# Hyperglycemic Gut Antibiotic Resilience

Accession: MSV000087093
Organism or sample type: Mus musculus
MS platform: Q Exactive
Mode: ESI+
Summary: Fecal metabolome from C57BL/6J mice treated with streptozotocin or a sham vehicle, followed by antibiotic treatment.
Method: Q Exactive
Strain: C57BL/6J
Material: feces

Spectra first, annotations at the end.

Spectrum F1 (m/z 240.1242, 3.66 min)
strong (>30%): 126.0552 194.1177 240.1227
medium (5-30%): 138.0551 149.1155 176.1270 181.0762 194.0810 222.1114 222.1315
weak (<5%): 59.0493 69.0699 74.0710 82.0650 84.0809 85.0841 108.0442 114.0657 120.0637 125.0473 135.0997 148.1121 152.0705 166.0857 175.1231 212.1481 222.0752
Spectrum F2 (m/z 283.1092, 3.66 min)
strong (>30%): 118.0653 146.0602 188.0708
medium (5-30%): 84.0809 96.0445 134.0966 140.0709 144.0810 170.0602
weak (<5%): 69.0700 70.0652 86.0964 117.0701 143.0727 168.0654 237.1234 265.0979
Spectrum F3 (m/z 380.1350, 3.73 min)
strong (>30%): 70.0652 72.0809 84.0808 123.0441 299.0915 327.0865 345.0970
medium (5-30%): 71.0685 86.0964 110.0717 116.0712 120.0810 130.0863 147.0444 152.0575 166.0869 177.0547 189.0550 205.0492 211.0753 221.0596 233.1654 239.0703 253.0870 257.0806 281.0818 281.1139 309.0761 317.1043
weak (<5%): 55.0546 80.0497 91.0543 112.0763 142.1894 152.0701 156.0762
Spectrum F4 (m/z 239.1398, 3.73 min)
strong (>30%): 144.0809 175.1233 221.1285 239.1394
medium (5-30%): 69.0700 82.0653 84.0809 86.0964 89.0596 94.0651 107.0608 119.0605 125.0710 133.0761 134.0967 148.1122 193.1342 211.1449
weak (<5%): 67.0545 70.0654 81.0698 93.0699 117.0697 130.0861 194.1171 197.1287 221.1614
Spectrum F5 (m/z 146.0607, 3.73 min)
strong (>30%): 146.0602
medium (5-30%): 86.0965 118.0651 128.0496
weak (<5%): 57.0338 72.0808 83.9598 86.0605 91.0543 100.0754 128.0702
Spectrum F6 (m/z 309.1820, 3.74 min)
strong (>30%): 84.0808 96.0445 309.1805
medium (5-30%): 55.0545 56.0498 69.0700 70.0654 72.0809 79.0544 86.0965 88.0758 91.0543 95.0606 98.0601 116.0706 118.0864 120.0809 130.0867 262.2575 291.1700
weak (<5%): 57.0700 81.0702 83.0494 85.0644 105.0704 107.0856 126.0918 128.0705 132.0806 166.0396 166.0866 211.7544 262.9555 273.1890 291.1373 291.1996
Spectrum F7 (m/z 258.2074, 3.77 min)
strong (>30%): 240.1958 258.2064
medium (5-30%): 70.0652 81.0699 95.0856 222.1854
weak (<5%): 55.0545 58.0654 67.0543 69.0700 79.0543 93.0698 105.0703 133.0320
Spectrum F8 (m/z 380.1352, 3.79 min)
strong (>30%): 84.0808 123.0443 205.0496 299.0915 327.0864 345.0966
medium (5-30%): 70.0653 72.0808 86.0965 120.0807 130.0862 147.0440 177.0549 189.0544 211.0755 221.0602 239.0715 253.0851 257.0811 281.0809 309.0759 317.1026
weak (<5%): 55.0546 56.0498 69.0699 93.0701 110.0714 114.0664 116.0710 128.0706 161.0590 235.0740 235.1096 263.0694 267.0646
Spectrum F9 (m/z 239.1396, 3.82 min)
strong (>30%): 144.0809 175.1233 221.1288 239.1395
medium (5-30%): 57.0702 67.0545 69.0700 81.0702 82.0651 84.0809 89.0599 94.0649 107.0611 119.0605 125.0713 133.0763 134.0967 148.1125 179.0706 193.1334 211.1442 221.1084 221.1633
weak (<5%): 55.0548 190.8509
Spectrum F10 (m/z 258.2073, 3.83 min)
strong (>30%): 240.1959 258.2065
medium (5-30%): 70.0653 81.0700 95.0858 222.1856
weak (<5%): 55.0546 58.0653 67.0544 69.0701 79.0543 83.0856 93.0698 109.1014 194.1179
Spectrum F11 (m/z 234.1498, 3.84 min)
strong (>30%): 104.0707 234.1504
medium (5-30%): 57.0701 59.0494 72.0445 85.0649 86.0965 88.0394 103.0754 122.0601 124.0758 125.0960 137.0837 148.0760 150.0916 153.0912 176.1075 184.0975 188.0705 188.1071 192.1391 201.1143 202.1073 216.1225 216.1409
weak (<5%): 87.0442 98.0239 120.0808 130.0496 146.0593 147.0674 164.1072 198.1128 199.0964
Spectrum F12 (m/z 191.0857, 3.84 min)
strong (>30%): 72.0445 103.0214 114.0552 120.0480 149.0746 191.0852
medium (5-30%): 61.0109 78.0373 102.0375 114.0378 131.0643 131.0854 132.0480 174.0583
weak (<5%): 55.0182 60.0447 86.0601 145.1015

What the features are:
F1 (240.1242): C12H18NO4+; most likely C12H17NO4 as [M+H]+. No structure assigned.
Structure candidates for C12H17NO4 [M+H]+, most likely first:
Cc1c(O)c(=O)ccn1C(CC(C)C)C(=O)O (14%)
Cc1cc(O)cc(=O)n1C(CC(C)C)C(=O)O (10%)
CCC(C)C(C(=O)O)n1ccc(=O)c(O)c1C (4%)
something else (72%)
F2 (283.1092): The ion is C16H15N2O3+.
Structure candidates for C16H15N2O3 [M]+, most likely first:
O=C(O)C(Cc1c[nH]c2ccccc12)[n+]1cccc(O)c1 (in silico) (23%)
something else (77%)
F3 (380.1350): The ion is C18H22NO8+.
F4 (239.1398): Peaks explained: 221.1285 C12H17N2O2+, 175.1233 C11H15N2+, 144.0809 C10H10N+. C12H19N2O3+; most likely C12H18N2O3 as [M+H]+. No structure assigned. Likely class: Carboxylic acids and derivatives.
F5 (146.0607): The ion is C9H8NO+.
F6 (309.1820): Peaks explained: 96.0445 C5H6NO+, 84.0808 C5H10N+, 72.0809 C4H10N+, 69.0700 C5H9+. Tentative composition C16H25N2O4+.
F7 (258.2074): C14H28NO3+; most likely C14H27NO3 as [M+H]+. No structure assigned.
Structure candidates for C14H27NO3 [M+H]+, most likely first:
CC1NC(CCCCCCCC(=O)O)CCC1O (46%)
something else (54%)
F8 (380.1352): The ion is C18H22NO8+.
F9 (239.1396): C12H19N2O3+; most likely C12H18N2O3 as [M+H]+. No structure assigned.
F10 (258.2073): Fragment formulas: 240.1959 C14H26NO2+, 222.1856 C14H24NO+. C14H28NO3+; most likely C14H27NO3 as [M+H]+. No structure assigned.
Structure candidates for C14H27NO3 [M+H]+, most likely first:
CC1NC(CCCCCCCC(=O)O)CCC1O (46%)
something else (54%)
F11 (234.1498): Fragment formulas: 192.1391 C12H18NO+, 148.0760 C9H10NO+, 104.0707 C4H10NO2+, 59.0494 C3H7O+. The ion is C14H20NO2+.
F12 (191.0857): Peaks explained: 114.0552 C5H8NO2+, 103.0214 C4H7OS+. The ion is C7H15N2O2S+. Likely class: Carboxylic acids and derivatives.
